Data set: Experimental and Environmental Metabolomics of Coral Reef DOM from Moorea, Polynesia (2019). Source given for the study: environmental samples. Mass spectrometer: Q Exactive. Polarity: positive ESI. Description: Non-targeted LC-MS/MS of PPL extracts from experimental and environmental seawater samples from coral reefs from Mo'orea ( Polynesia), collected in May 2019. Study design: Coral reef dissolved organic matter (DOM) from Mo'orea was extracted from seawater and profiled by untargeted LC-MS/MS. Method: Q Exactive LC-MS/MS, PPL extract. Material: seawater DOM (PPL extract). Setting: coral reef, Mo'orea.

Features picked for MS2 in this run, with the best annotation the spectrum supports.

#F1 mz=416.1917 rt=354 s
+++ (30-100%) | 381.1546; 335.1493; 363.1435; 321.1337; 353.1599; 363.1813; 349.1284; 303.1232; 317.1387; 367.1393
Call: C19H30NO9+; most likely C19H26O9 as [M+NH4]+. No structure assigned.
Peak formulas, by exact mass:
  381.1546: C19H25O8+ (H2O + NH3 lost)
  367.1393: C18H23O8+ (CH7NO lost)
  363.1435: C19H23O7+ (2 H2O + NH3 lost)
  353.1599: C18H25O7+ (CH5NO2 lost)
  349.1284: C18H21O7+ (CH9NO2 lost)
  335.1493: C18H23O6+ (CH7NO3 lost)
  321.1337: C17H21O6+ (C2H9NO3 lost)
  317.1387: C18H21O5+ (CH9NO4 lost)
  303.1232: C17H19O5+ (C2H11NO4 lost)

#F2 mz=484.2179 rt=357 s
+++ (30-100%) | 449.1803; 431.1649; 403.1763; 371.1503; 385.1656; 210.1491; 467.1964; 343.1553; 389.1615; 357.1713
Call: The ion is C23H34NO10+.
Peak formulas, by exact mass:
  449.1803: C23H29O9+ (H2O + NH3 lost)
  403.1763: C22H27O7+ (CH7NO3 lost)
  385.1656: C22H25O6+ (CH9NO4 lost)
  371.1503: C21H23O6+ (C2H11NO4 lost)
  357.1713: C21H25O5+ (C2H9NO5 lost)
  343.1553: C20H23O5+ (C3H11NO5 lost)
  210.1491: C12H20NO2+

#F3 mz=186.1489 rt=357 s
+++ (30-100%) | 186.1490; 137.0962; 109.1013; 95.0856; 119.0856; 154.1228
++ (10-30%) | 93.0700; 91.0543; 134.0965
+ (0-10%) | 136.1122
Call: The ion is C10H20NO2+.
Peak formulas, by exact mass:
  186.1490: C10H20NO2+ (precursor)
  154.1228: C9H16NO+ (CH4O lost)
  137.0962: C9H13O+ (CH7NO lost)
  136.1122: C9H14N+ (CH6O2 lost)
  134.0965: C9H12N+ (CH8O2 lost)
  119.0856: C9H11+ (CH9NO2 lost)
  109.1013: C8H13+ (C2H7NO2 lost)
  95.0856: C7H11+ (C3H9NO2 lost)
  93.0700: C7H9+ (C3H11NO2 lost)
  91.0543: C7H7+ (C3H13NO2 lost)

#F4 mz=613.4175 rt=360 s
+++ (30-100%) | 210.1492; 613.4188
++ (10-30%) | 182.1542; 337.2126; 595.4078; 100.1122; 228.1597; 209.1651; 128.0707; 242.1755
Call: C31H57N4O8+; most likely C31H56N4O8 as [M+H]+. No structure assigned.
Peak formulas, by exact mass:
  613.4188: C31H57N4O8+ (precursor)
  595.4078: C31H55N4O7+ (H2O lost)
  337.2126: C18H29N2O4+
  242.1755: C13H24NO3+
  228.1597: C12H22NO3+
  210.1492: C12H20NO2+
  209.1651: C12H21N2O+
  182.1542: C11H20NO+
  128.0707: C6H10NO2+
  100.1122: C6H14N+

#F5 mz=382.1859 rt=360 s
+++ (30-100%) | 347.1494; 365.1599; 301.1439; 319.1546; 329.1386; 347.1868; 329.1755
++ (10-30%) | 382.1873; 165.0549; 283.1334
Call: The ion is C19H28NO7+.
Peak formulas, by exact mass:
  382.1873: C19H28NO7+ (precursor)
  365.1599: C19H25O7+ (NH3 lost)
  347.1494: C19H23O6+ (H2O + NH3 lost)
  329.1386: C19H21O5+ (2 H2O + NH3 lost)
  319.1546: C18H23O5+ (CH5NO2 lost)
  301.1439: C18H21O4+ (CH7NO3 lost)
  283.1334: C18H19O3+ (CH9NO4 lost)
  165.0549: C9H9O3+

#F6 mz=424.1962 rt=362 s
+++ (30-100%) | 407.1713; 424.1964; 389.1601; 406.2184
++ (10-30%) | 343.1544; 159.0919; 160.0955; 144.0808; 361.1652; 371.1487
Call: The ion is C21H30NO8+.
Peak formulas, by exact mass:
  424.1964: C21H30NO8+ (precursor)
  407.1713: C21H27O8+ (NH3 lost)
  389.1601: C21H25O7+ (H2O + NH3 lost)
  371.1487: C21H23O6+ (2 H2O + NH3 lost)
  361.1652: C20H25O6+ (CH5NO2 lost)
  343.1544: C20H23O5+ (CH7NO3 lost)

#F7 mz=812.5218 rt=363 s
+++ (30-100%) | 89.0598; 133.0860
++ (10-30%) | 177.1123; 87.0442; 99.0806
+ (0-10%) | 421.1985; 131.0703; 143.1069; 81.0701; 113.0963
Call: C36H78NO18+; most likely C36H74O18 as [M+NH4]+. No structure assigned. Likely class: Organooxygen compounds.
Candidates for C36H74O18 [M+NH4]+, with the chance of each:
  0.30 CCC(COCCOCCOCCOCCOCCO)(COCCOCCOCCOCCOCCO)COCCOCCOCCOCCOCCO
  0.05 CCC(COCCOCCOCCOCCO)(COCCOCCOCCOCCO)COCCOCCOCCOCCOCCOCCOCCO (in silico)
  0.04 CCC(CO)(COCCOCCOCCOCCOCCOCCOCCO)COCCOCCOCCOCCOCCOCCOCCOCCO (in silico)
  0.61 not listed
Peak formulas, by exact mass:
  177.1123: C8H17O4+
  143.1069: C8H15O2+
  133.0860: C6H13O3+
  131.0703: C6H11O3+
  113.0963: C7H13O+
  99.0806: C6H11O+
  89.0598: C4H9O2+
  87.0442: C4H7O2+
  81.0701: C6H9+

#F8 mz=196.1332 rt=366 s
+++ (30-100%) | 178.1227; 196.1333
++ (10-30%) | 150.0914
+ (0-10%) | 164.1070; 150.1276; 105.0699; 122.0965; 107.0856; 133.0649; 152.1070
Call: The ion is C11H18NO2+.
Peak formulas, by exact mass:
  196.1333: C11H18NO2+ (precursor)
  178.1227: C11H16NO+ (H2O lost)
  164.1070: C10H14NO+ (CH4O lost)
  150.0914: C9H12NO+ (C2H6O lost)

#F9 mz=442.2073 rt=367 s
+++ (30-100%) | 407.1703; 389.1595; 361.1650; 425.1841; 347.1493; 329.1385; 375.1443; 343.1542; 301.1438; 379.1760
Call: C21H32NO9+; most likely C21H28O9 as [M+NH4]+. No structure assigned.
Peak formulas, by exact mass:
  407.1703: C21H27O8+ (H2O + NH3 lost)
  389.1595: C21H25O7+ (2 H2O + NH3 lost)
  379.1760: C20H27O7+ (CH5NO2 lost)
  375.1443: C20H23O7+ (CH9NO2 lost)
  361.1650: C20H25O6+ (CH7NO3 lost)
  347.1493: C19H23O6+ (C2H9NO3 lost)
  343.1542: C20H23O5+ (CH9NO4 lost)
  329.1385: C19H21O5+ (C2H11NO4 lost)
  301.1438: C18H21O4+ (C3H11NO5 lost)

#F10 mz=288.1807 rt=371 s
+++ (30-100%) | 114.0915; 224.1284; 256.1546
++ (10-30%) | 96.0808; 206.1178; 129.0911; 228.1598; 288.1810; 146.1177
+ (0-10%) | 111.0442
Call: The ion is C14H26NO5+. Likely class: Fatty Acyls.
Peak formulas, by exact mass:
  288.1810: C14H26NO5+ (precursor)
  256.1546: C13H22NO4+ (CH4O lost)
  228.1598: C12H22NO3+ (C2H4O2 lost)
  224.1284: C12H18NO3+ (C2H8O2 lost)
  206.1178: C12H16NO2+ (C2H10O3 lost)
  146.1177: C7H16NO2+ (C7H10O3 lost)
  129.0911: C7H13O2+ (C7H13NO3 lost)
  114.0915: C6H12NO+ (C8H14O4 lost)
  111.0442: C6H7O2+ (C8H19NO3 lost)
  96.0808: C6H10N+ (C8H16O5 lost)

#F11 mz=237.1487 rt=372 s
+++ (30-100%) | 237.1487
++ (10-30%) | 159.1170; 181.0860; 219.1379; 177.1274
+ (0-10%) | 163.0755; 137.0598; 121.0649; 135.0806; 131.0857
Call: C14H21O3+; most likely C14H20O3 as [M+H]+. No structure assigned.
Peak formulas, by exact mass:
  237.1487: C14H21O3+ (precursor)
  219.1379: C14H19O2+ (H2O lost)
  181.0860: C10H13O3+ (C4H8 lost)
  177.1274: C12H17O+ (C2H4O2 lost)
  163.0755: C10H11O2+ (C4H10O lost)
  159.1170: C12H15+ (C2H6O3 lost)
  137.0598: C8H9O2+ (C6H12O lost)
  135.0806: C9H11O+ (C5H10O2 lost)
  131.0857: C10H11+ (C4H10O3 lost)
  121.0649: C8H9O+ (C6H12O2 lost)

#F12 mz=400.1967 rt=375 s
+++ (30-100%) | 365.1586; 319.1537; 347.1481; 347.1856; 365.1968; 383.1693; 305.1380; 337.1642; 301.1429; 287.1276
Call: C19H30NO8+; most likely C19H26O8 as [M+NH4]+. No structure assigned.
Peak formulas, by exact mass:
  383.1693: C19H27O8+ (NH3 lost)
  365.1586: C19H25O7+ (H2O + NH3 lost)
  347.1481: C19H23O6+ (2 H2O + NH3 lost)
  337.1642: C18H25O6+ (CH5NO2 lost)
  319.1537: C18H23O5+ (CH7NO3 lost)
  305.1380: C17H21O5+ (C2H9NO3 lost)
  301.1429: C18H21O4+ (CH9NO4 lost)
  287.1276: C17H19O4+ (C2H11NO4 lost)
